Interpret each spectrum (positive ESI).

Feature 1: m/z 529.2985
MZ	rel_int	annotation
86.0601	0.40	C4H8NO+
171.0767	1.00	C7H11N2O3+
242.1503	0.34	C11H20N3O3+
270.1454	0.88	C12H20N3O4+
284.1613	0.34	C13H22N3O4+
341.1822	0.38	C15H25N4O5+ (loss of C8H16N2O3)
355.2342	0.48
383.2298	0.35	C18H31N4O5+ (loss of C5H10N2O3)
416.2144	0.34	C17H30N5O7+ (loss of C6H11NO)
529.2964	0.32	C23H41N6O8+ precursor
Ion C23H41N6O8+, likely [M+H]+ of C23H40N6O8; structure open. Class: Polypeptides. Observed at 2.7 min.

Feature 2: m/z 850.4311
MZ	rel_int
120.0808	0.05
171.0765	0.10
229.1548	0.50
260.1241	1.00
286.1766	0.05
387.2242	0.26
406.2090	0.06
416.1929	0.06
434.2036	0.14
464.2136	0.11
Not annotated. Observed at 2.8 min.

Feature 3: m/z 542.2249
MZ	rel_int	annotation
85.0394	0.14	C3H5N2O+
86.0598	0.35	C4H8NO+
127.0864	0.39	C6H11N2O+
155.0813	0.21	C7H11N2O2+
171.0764	0.18	C7H11N2O3+
217.1185	0.25	C9H17N2O4+
218.1217	0.15
255.1129	0.91	C15H15N2O2+
260.1241	1.00	C10H18N3O5+
283.1082	0.25	C16H15N2O3+
Ion C26H32N5O8+, likely [M+H]+ of C26H31N5O8; structure open. Observed at 2.8 min.

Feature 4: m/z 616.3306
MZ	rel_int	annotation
86.0600	0.46	C4H8NO+
86.0964	0.36	C5H12N+
171.0765	1.00	C7H11N2O3+
242.1501	0.39	C11H20N3O3+
270.1451	0.87	C12H20N3O4+
284.1609	0.42
341.1821	0.47
355.2342	0.57
383.2289	0.36
616.3275	0.50	C26H46N7O10+ precursor
Ion C26H46N7O10+, likely [M+H]+ of C26H45N7O10; structure open. Class: Polypeptides. Observed at 2.7 min.

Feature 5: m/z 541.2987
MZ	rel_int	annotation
86.0963	0.21	C5H12N+
127.0865	1.00	C6H11N2O+
155.0814	0.58	C7H11N2O2+
183.1492	0.16	C10H19N2O+
217.1185	0.76	C9H17N2O4+
250.1550	0.15	C13H20N3O2+
256.1293	0.40	C11H18N3O4+
274.1400	0.37	C11H20N3O5+
325.1870	0.16
541.2966	0.20	C24H41N6O8+ precursor
Ion C24H41N6O8+, likely [M+H]+ of C24H40N6O8; structure open. Observed at 2.8 min.

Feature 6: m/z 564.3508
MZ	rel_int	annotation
110.0712	1.00	C5H8N3+
185.1650	0.20	C10H21N2O+
209.1400	0.13	C10H17N4O+
213.1600	0.18	C11H21N2O2+
235.1194	0.32	C11H15N4O2+
237.1351	0.19	C11H17N4O2+
253.1298	0.26	C11H17N4O3+
421.2931	0.14	C21H37N6O3+ (loss of C6H9NO3)
449.2874	0.23	C22H37N6O4+ (loss of C5H9NO2)
564.3509	0.19	C27H46N7O6+ precursor
Ion C27H46N7O6+, likely [M+H]+ of C27H45N7O6; structure open. Class: Polypeptides. Observed at 2.7 min.

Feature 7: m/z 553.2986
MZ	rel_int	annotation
86.0963	0.06	C5H12N+
127.0866	0.63	C6H11N2O+
132.0655	0.12	C5H10NO3+
155.0815	0.38	C7H11N2O2+
183.1494	0.07	C10H19N2O+
229.1185	1.00	C10H17N2O4+
250.1552	0.09	C13H20N3O2+
286.1403	0.33	C12H20N3O5+
325.1871	0.06
553.2997	0.16	C25H41N6O8+ precursor
Ion C25H41N6O8+, likely [M+H]+ of C25H40N6O8; structure open. Class: Polypeptides. Observed at 2.7 min.

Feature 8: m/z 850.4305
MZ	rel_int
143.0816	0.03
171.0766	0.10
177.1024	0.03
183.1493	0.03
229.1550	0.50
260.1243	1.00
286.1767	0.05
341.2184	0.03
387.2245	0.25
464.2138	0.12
Unassigned. Observed at 2.7 min.

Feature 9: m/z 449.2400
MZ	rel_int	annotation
70.0651	0.58	C4H8N+
120.0808	0.26	C8H10N+
136.0758	0.30	C8H10NO+
150.0915	0.36	C9H12NO+
193.0974	0.50	C10H13N2O2+
205.0974	0.50	C11H13N2O2+
207.1131	1.00	C11H15N2O2+
215.1393	0.71	C10H19N2O3+
235.1081	0.73	C12H15N2O3+
350.1712	0.40	C17H24N3O5+ (loss of C5H9NO)
The ion is C22H33N4O6+. Observed at 2.8 min.

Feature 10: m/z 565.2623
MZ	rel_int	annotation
110.0713	0.66	C5H8N3+
120.0808	1.00	C8H10N+
132.0655	0.95	C5H10NO3+
203.1180	0.39	C12H15N2O+
269.1248	0.55	C11H17N4O4+
279.1343	0.33	C14H19N2O4+
388.1981	0.50
406.2086	0.54
416.1929	0.53
434.2033	0.60	C20H28N5O6+ (loss of C5H9NO3)
Ion C25H37N6O9+, likely [M+H]+ of C25H36N6O9; structure open. Observed at 2.7 min.

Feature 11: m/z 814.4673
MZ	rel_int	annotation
116.0706	0.53	C5H10NO2+
129.1022	0.28	C6H13N2O+
157.0972	0.14	C7H13N2O2+
173.0921	1.00	C7H13N2O3+
229.1550	0.30	C11H21N2O3+
256.1656	0.28	C12H22N3O3+
272.1609	0.70	C12H22N3O4+
285.1926	0.15	C13H25N4O3+
313.1872	0.48	C14H25N4O4+
428.2502	0.87
Ion C36H64N9O12+, likely [2M+NH4]+ of C18H30N4O6; structure open. This ion alone may not settle the call. Observed at 2.7 min.

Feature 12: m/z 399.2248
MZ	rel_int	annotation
70.0651	1.00	C4H8N+
86.0600	0.36	C4H8NO+
127.0866	0.29	C6H11N2O+
143.0815	0.21	C6H11N2O2+
155.0815	0.15	C7H11N2O2+
171.0765	0.24	C7H11N2O3+
173.0921	0.12	C7H13N2O3+
199.1441	0.15	C10H19N2O2+
229.1547	0.91	C11H21N2O3+ (loss of C7H10N2O3)
286.1763	0.10	C13H24N3O4+ (loss of C5H7NO2)
Ion C18H31N4O6+, likely [M+H]+ of C18H30N4O6; structure open. Observed at 2.7 min.

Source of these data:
Sample origin: Burkholderia
Acquired on: Orbitrap ID-X
Study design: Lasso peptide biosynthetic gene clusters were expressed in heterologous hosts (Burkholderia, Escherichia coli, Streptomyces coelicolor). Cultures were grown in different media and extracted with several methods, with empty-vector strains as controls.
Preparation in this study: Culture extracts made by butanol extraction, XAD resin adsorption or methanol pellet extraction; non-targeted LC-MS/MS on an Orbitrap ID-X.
Run details: medium: 2S4G; method: Orbitrap ID-X LC-MS/MS; extract: butanol
Study: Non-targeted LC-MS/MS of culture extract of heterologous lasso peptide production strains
